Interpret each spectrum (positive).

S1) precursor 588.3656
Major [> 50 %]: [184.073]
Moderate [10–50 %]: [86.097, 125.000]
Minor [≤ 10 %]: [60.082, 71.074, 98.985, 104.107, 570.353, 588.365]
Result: [M+H]+ of PC 22:3, C30H54NO8P. Collision energy 27.5.
Peak assignments: 60.082: C3H10N+; 86.097: C5H12N+; 125.000: C2H6O4P+; 184.073: C5H15NO4P+; 588.365: C30H55NO8P+ precursor

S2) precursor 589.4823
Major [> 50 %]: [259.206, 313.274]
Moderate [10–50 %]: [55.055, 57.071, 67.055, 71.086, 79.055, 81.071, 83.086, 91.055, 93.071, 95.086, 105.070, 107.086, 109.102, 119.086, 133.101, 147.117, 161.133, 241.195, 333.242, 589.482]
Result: Likely formula C37H64O5 ([M+H]+, ion C37H65O5+). Class: Glycerolipids. Collision energy 27.5.
Peak assignments: 55.055: C4H7+; 57.071: C4H9+; 67.055: C5H7+; 71.086: C5H11+; 79.055: C6H7+; 81.071: C6H9+; 83.086: C6H11+; 91.055: C7H7+; 93.071: C7H9+; 95.086: C7H11+; 105.070: C8H9+; 107.086: C8H11+; 109.102: C8H13+; 119.086: C9H11+; 133.101: C10H13+; 147.117: C11H15+; 161.133: C12H17+; 241.195: C18H25+; 259.206: C18H27O+; 313.274: C19H37O3+; 589.482: C37H65O5+ precursor

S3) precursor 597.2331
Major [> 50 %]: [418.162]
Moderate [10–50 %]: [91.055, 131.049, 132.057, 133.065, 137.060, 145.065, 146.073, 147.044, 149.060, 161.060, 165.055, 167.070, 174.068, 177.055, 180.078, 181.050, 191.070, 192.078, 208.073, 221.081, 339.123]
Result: Ion formula probably C32H37O11+. Collision energy 27.5.
Peak assignments: 91.055: C7H7+; 131.049: C9H7O+; 132.057: C9H8O+•; 133.065: C9H9O+; 137.060: C8H9O2+; 145.065: C10H9O+; 146.073: C10H10O+•; 147.044: C9H7O2+; 149.060: C9H9O2+; 161.060: C10H9O2+; 165.055: C9H9O3+; 167.070: C9H11O3+; 174.068: C11H10O2+•; 177.055: C10H9O3+; 180.078: C10H12O3+•; 181.050: C9H9O4+; 191.070: C11H11O3+; 192.078: C11H12O3+•; 208.073: C11H12O4+•; 221.081: C12H13O4+; 339.123: C20H19O5+; 418.162: C22H26O8+•

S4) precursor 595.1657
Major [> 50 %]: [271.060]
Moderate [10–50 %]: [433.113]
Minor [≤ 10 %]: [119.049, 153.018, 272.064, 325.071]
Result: Composition C27H31O15+; not identified further. Class: Flavonoids. Collision energy 27.5.
Peak assignments: 271.060: C15H11O5+; 433.113: C21H21O10+ loss of C6H10O5

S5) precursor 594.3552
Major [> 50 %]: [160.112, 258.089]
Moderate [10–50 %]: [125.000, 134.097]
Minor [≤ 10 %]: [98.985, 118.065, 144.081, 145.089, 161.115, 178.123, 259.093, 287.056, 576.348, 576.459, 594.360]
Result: Formula C32H52NO7P ([M+H]+), rings plus double bonds: 8. No structure assigned. Collision energy 27.5.
Peak assignments: 98.985: H4O4P+; 125.000: C2H6O4P+; 134.097: C9H12N+; 144.081: C10H10N+; 160.112: C11H14N+; 178.123: C11H16NO+; 258.089: C11H17NO4P+; 594.360: C32H53NO7P+ precursor

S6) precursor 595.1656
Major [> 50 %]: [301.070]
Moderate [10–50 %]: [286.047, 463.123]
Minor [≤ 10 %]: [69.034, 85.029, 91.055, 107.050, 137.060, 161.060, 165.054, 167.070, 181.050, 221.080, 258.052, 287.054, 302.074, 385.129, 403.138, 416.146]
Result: Composition C27H31O15+; not identified further. Collision energy 27.5.
Peak assignments: 181.050: C9H9O4+; 286.047: C15H10O6+•; 301.070: C16H13O6+; 463.123: C22H23O11+ loss of C5H8O4

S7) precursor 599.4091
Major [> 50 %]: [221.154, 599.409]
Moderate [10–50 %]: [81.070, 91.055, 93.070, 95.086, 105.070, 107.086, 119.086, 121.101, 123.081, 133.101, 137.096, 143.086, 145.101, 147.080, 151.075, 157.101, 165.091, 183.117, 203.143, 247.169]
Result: Composition C40H55O4+; not identified further. Class: Prenol lipids. Collision energy 27.5.
Peak assignments: 81.070: C6H9+; 91.055: C7H7+; 93.070: C7H9+; 95.086: C7H11+; 105.070: C8H9+; 107.086: C8H11+; 119.086: C9H11+; 121.101: C9H13+; 123.081: C8H11O+; 133.101: C10H13+; 137.096: C9H13O+; 143.086: C11H11+; 145.101: C11H13+; 147.080: C10H11O+; 151.075: C9H11O2+; 157.101: C12H13+; 165.091: C10H13O2+; 183.117: C14H15+; 203.143: C14H19O+; 221.154: C14H21O2+; 247.169: C16H23O2+; 599.409: C40H55O4+ precursor

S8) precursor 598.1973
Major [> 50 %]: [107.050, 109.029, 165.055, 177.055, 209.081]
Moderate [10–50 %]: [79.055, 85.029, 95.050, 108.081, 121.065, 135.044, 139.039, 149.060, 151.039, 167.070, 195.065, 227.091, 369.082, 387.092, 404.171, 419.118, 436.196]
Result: Composition C23H36NO17+; not identified further. Collision energy 27.5.
Peak assignments: 79.055: C6H7+; 85.029: C4H5O2+; 95.050: C6H7O+; 107.050: C7H7O+; 109.029: C6H5O2+; 121.065: C8H9O+; 135.044: C8H7O2+; 139.039: C7H7O3+; 149.060: C9H9O2+; 151.039: C8H7O3+; 165.055: C9H9O3+; 167.070: C9H11O3+; 177.055: C10H9O3+; 195.065: C10H11O4+; 209.081: C11H13O4+; 227.091: C11H15O5+; 387.092: C16H19O11+; 404.171: C21H26NO7+ loss of C2H10O10

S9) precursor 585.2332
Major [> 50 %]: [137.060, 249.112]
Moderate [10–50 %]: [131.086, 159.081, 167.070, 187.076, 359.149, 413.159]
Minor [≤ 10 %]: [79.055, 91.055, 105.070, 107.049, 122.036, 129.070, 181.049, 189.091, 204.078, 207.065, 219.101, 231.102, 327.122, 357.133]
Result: Ion formula probably C31H37O11+. Collision energy 27.5.
Peak assignments: 79.055: C6H7+; 91.055: C7H7+; 105.070: C8H9+; 107.049: C7H7O+; 129.070: C10H9+; 131.086: C10H11+; 137.060: C8H9O2+; 159.081: C11H11O+; 167.070: C9H11O3+; 181.049: C9H9O4+; 187.076: C12H11O2+; 189.091: C12H13O2+; 207.065: C11H11O4+; 219.101: C13H15O3+; 231.102: C14H15O3+; 249.112: C14H17O4+; 357.133: C20H21O6+; 359.149: C20H23O6+; 413.159: C23H25O7+ loss of C8H12O4

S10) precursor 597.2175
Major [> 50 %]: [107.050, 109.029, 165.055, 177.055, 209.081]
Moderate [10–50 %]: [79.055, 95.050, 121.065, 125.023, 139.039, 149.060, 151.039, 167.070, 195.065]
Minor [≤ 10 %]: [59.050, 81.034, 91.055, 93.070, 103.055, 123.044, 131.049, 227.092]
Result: Composition C28H37O14+; not identified further. Collision energy 27.5.
Peak assignments: 59.050: C3H7O+; 79.055: C6H7+; 81.034: C5H5O+; 91.055: C7H7+; 93.070: C7H9+; 95.050: C6H7O+; 103.055: C8H7+; 107.050: C7H7O+; 109.029: C6H5O2+; 121.065: C8H9O+; 123.044: C7H7O2+; 125.023: C6H5O3+; 131.049: C9H7O+; 139.039: C7H7O3+; 149.060: C9H9O2+; 151.039: C8H7O3+; 165.055: C9H9O3+; 167.070: C9H11O3+; 177.055: C10H9O3+; 195.065: C10H11O4+; 209.081: C11H13O4+; 227.092: C11H15O5+

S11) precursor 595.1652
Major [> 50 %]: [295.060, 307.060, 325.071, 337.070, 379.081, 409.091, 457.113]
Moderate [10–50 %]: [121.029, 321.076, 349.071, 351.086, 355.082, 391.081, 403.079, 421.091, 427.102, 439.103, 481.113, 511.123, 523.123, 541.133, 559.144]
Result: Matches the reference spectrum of Vicenin 2. Formula C27H30O15, ion [M+H]+, structure C(O)C1OC(c2c(O)c(C3OC(CO)C(O)C(O)C3O)c(O)c3c(=O)cc(-c4ccc(O)cc4)oc23)C(O)C(O)C1O. Ambiguous: 5,7-dihydroxy-3-(4-hydroxyphenyl)-6,8-bis[3,4,5-trihydroxy-6-(hydroxymethyl)oxan-2-yl]chromen-4-one (O=c1c(-c2ccc(O)cc2)coc2c(C3OC(CO)C(O)C(O)C3O)c(O)c(C3OC(CO)C(O)C(O)C3O)c(O)c12) fits too. (Phenylpropanoids and polyketides / Flavonoids). Collision energy 27.5.
Peak assignments: 121.029: C7H5O2+; 295.060: C17H11O5+; 321.076: C19H13O5+; 325.071: C18H13O6+; 355.082: C19H15O7+; 427.102: C22H19O9+ loss of C5H12O6; 457.113: C23H21O10+ loss of C4H10O5; 481.113: C25H21O10+ loss of C2H10O5; 511.123: C26H23O11+ loss of CH8O4; 523.123: C27H23O11+ loss of H8O4; 559.144: C27H27O13+ loss of 2 H2O

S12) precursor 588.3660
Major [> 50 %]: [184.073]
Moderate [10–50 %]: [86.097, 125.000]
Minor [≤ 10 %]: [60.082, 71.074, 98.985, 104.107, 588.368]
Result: [M+H]+ of PC 22:3, C30H54NO8P. Collision energy 27.5.
Peak assignments: 60.082: C3H10N+; 86.097: C5H12N+; 125.000: C2H6O4P+; 184.073: C5H15NO4P+; 588.368: C30H55NO8P+ precursor

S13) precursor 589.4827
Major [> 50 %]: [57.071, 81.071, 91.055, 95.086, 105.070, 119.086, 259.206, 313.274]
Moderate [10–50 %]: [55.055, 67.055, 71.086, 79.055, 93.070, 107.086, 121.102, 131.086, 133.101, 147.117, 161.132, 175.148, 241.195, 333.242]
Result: Likely formula C37H64O5 ([M+H]+, ion C37H65O5+). Class: Glycerolipids. Collision energy 27.5.
Peak assignments: 55.055: C4H7+; 57.071: C4H9+; 67.055: C5H7+; 71.086: C5H11+; 79.055: C6H7+; 81.071: C6H9+; 91.055: C7H7+; 93.070: C7H9+; 95.086: C7H11+; 105.070: C8H9+; 107.086: C8H11+; 119.086: C9H11+; 121.102: C9H13+; 131.086: C10H11+; 133.101: C10H13+; 147.117: C11H15+; 161.132: C12H17+; 175.148: C13H19+; 241.195: C18H25+; 259.206: C18H27O+; 313.274: C19H37O3+; 333.242: C21H33O3+

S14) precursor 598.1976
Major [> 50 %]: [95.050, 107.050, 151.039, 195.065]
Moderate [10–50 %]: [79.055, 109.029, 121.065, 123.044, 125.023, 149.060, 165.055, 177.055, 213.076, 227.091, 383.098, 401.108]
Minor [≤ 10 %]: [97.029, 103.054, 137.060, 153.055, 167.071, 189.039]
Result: Likely formula C23H32O17 ([M+NH4]+, ion C23H36NO17+). Collision energy 27.5.
Peak assignments: 79.055: C6H7+; 95.050: C6H7O+; 97.029: C5H5O2+; 103.054: C8H7+; 107.050: C7H7O+; 109.029: C6H5O2+; 121.065: C8H9O+; 123.044: C7H7O2+; 125.023: C6H5O3+; 137.060: C8H9O2+; 149.060: C9H9O2+; 151.039: C8H7O3+; 153.055: C8H9O3+; 165.055: C9H9O3+; 167.071: C9H11O3+; 177.055: C10H9O3+; 189.039: C7H9O6+; 195.065: C10H11O4+; 213.076: C10H13O5+; 227.091: C11H15O5+; 401.108: C17H21O11+ loss of C6H15NO6

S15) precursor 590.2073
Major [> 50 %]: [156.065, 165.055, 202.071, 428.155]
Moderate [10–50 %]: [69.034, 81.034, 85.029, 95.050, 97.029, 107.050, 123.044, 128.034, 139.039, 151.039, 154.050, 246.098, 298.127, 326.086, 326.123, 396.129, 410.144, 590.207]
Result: Ion formula probably C25H36NO15+. Collision energy 27.5.
Peak assignments: 69.034: C4H5O+; 81.034: C5H5O+; 85.029: C4H5O2+; 95.050: C6H7O+; 97.029: C5H5O2+; 107.050: C7H7O+; 123.044: C7H7O2+; 128.034: C5H6NO3+; 139.039: C7H7O3+; 151.039: C8H7O3+; 154.050: C7H8NO3+; 156.065: C7H10NO3+; 165.055: C9H9O3+; 202.071: C8H12NO5+; 246.098: C10H16NO6+; 326.123: C15H20NO7+; 396.129: C18H22NO9+ loss of C7H14O6; 410.144: C16H26O12+•; 428.155: C19H26NO10+ loss of C6H10O5; 590.207: C25H36NO15+ precursor

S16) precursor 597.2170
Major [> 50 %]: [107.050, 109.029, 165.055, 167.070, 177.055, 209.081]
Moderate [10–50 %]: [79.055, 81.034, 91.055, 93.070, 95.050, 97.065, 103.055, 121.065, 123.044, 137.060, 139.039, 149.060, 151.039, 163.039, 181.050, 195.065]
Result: Composition C28H37O14+; not identified further. Collision energy 27.5.
Peak assignments: 79.055: C6H7+; 81.034: C5H5O+; 91.055: C7H7+; 93.070: C7H9+; 95.050: C6H7O+; 97.065: C6H9O+; 103.055: C8H7+; 107.050: C7H7O+; 109.029: C6H5O2+; 121.065: C8H9O+; 123.044: C7H7O2+; 137.060: C8H9O2+; 139.039: C7H7O3+; 149.060: C9H9O2+; 151.039: C8H7O3+; 163.039: C9H7O3+; 165.055: C9H9O3+; 167.070: C9H11O3+; 177.055: C10H9O3+; 181.050: C9H9O4+; 195.065: C10H11O4+; 209.081: C11H13O4+

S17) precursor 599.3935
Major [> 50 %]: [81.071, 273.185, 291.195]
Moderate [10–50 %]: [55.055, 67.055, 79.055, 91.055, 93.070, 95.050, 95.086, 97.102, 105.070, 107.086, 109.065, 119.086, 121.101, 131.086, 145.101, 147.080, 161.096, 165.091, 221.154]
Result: Composition C36H55O7+; not identified further. Collision energy 27.5.
Peak assignments: 55.055: C4H7+; 67.055: C5H7+; 79.055: C6H7+; 81.071: C6H9+; 91.055: C7H7+; 93.070: C7H9+; 95.050: C6H7O+; 95.086: C7H11+; 97.102: C7H13+; 105.070: C8H9+; 107.086: C8H11+; 109.065: C7H9O+; 119.086: C9H11+; 121.101: C9H13+; 131.086: C10H11+; 145.101: C11H13+; 147.080: C10H11O+; 161.096: C11H13O+; 165.091: C10H13O2+; 221.154: C14H21O2+; 273.185: C18H25O2+; 291.195: C18H27O3+

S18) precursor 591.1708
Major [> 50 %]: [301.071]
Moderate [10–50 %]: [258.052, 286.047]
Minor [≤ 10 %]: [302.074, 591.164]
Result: Composition C28H31O14+; not identified further. Class: Flavonoids. Collision energy 27.5.
Peak assignments: 258.052: C14H10O5+•; 286.047: C15H10O6+•; 301.071: C16H13O6+

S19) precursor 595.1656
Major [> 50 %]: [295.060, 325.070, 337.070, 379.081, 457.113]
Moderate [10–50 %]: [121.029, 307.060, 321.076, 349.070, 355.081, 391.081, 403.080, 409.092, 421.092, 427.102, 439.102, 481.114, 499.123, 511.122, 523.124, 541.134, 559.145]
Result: Level 2: Vicenin 2 | C27H30O15 | [M+H]+ | O=c1cc(-c2ccc(O)cc2)oc2c(C3OC(CO)C(O)C(O)C3O)c(O)c(C3OC(CO)C(O)C(O)C3O)c(O)c12 The isomer 5,7-dihydroxy-3-(4-hydroxyphenyl)-6,8-bis[3,4,5-trihydroxy-6-(hydroxymethyl)oxan-2-yl]chromen-4-one (O=c1c(-c2ccc(O)cc2)coc2c(C3OC(CO)C(O)C(O)C3O)c(O)c(C3OC(CO)C(O)C(O)C3O)c(O)c12) fits about as well. Compound class: Flavonoids. Collision energy 27.5.
Peak assignments: 121.029: C7H5O2+; 295.060: C17H11O5+; 307.060: C18H11O5+; 321.076: C19H13O5+; 325.070: C18H13O6+; 355.081: C19H15O7+; 427.102: C22H19O9+ loss of C5H12O6; 457.113: C23H21O10+ loss of C4H10O5; 481.114: C25H21O10+ loss of C2H10O5; 499.123: C25H23O11+ loss of C2H8O4; 523.124: C27H23O11+ loss of H8O4; 541.134: C27H25O12+ loss of 3 H2O; 559.145: C27H27O13+ loss of 2 H2O

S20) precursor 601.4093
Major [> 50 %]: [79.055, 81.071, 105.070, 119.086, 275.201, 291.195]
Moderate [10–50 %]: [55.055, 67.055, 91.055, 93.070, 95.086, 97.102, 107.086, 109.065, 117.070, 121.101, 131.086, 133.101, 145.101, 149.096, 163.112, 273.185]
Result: Precursor ion composition C36H57O7+; no structure assigned. Collision energy 27.5.
Peak assignments: 55.055: C4H7+; 67.055: C5H7+; 79.055: C6H7+; 81.071: C6H9+; 91.055: C7H7+; 93.070: C7H9+; 95.086: C7H11+; 97.102: C7H13+; 105.070: C8H9+; 107.086: C8H11+; 109.065: C7H9O+; 117.070: C9H9+; 119.086: C9H11+; 121.101: C9H13+; 131.086: C10H11+; 133.101: C10H13+; 145.101: C11H13+; 149.096: C10H13O+; 163.112: C11H15O+; 273.185: C18H25O2+; 275.201: C18H27O2+; 291.195: C18H27O3+

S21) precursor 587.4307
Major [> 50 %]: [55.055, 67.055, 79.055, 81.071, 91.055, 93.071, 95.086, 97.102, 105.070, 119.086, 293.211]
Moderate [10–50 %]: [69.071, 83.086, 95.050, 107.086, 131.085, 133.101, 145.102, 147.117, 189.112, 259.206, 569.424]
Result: Composition C36H59O6+; not identified further. Collision energy 27.5.
Peak assignments: 55.055: C4H7+; 67.055: C5H7+; 69.071: C5H9+; 79.055: C6H7+; 81.071: C6H9+; 83.086: C6H11+; 91.055: C7H7+; 93.071: C7H9+; 95.050: C6H7O+; 95.086: C7H11+; 97.102: C7H13+; 105.070: C8H9+; 107.086: C8H11+; 119.086: C9H11+; 131.085: C10H11+; 133.101: C10H13+; 145.102: C11H13+; 147.117: C11H15+; 189.112: C9H17O4+; 259.206: C18H27O+; 293.211: C18H29O3+

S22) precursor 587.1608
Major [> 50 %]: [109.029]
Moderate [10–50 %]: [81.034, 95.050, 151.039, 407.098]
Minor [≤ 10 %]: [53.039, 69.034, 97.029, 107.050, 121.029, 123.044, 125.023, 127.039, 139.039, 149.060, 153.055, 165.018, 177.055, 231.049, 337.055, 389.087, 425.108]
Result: Ion formula probably C25H31O16+. Collision energy 27.5.
Peak assignments: 53.039: C4H5+; 81.034: C5H5O+; 95.050: C6H7O+; 97.029: C5H5O2+; 107.050: C7H7O+; 109.029: C6H5O2+; 125.023: C6H5O3+; 127.039: C6H7O3+; 151.039: C8H7O3+; 407.098: C19H19O10+ loss of C6H12O6

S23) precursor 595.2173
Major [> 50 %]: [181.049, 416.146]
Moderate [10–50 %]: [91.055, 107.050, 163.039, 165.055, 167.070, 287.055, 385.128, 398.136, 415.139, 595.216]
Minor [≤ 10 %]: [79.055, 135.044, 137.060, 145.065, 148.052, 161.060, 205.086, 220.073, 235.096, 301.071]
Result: Best formula C32H34O11 as [M+H]+; not identified further. Collision energy 27.5.
Peak assignments: 79.055: C6H7+; 91.055: C7H7+; 107.050: C7H7O+; 135.044: C8H7O2+; 137.060: C8H9O2+; 145.065: C10H9O+; 161.060: C10H9O2+; 163.039: C9H7O3+; 165.055: C9H9O3+; 167.070: C9H11O3+; 181.049: C9H9O4+; 205.086: C12H13O3+; 235.096: C13H15O4+; 287.055: C15H11O6+; 301.071: C16H13O6+; 385.128: C21H21O7+; 398.136: C22H22O7+•; 415.139: C22H23O8+ loss of C10H12O3; 416.146: C22H24O8+•; 595.216: C32H35O11+ precursor

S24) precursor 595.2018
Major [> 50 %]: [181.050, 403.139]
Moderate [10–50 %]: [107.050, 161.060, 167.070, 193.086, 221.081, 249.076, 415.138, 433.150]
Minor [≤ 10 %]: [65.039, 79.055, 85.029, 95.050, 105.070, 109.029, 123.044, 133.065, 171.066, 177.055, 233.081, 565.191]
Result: Composition C28H35O14+; not identified further. Class: Lignan glycosides. Collision energy 27.5.
Peak assignments: 65.039: C5H5+; 79.055: C6H7+; 85.029: C4H5O2+; 95.050: C6H7O+; 105.070: C8H9+; 107.050: C7H7O+; 109.029: C6H5O2+; 123.044: C7H7O2+; 133.065: C9H9O+; 161.060: C10H9O2+; 167.070: C9H11O3+; 171.066: C8H11O4+; 177.055: C10H9O3+; 181.050: C9H9O4+; 193.086: C11H13O3+; 221.081: C12H13O4+; 233.081: C13H13O4+; 249.076: C13H13O5+; 403.139: C21H23O8+ loss of C7H12O6; 433.150: C22H25O9+ loss of C6H10O5

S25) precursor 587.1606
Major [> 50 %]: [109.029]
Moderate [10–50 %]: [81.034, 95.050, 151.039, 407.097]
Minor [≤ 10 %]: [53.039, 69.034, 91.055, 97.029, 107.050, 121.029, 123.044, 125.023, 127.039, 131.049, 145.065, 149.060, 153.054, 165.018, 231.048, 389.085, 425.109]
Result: Ion formula probably C25H31O16+. Collision energy 27.5.
Peak assignments: 53.039: C4H5+; 81.034: C5H5O+; 95.050: C6H7O+; 97.029: C5H5O2+; 107.050: C7H7O+; 109.029: C6H5O2+; 125.023: C6H5O3+; 127.039: C6H7O3+; 151.039: C8H7O3+; 407.097: C19H19O10+ loss of C6H12O6

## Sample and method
Source given for the study: Lonicera japonica
MS platform: Q Exactive
Dataset: Reference metabolome of Lonicera japonica, several tissues, redundant spectra removed
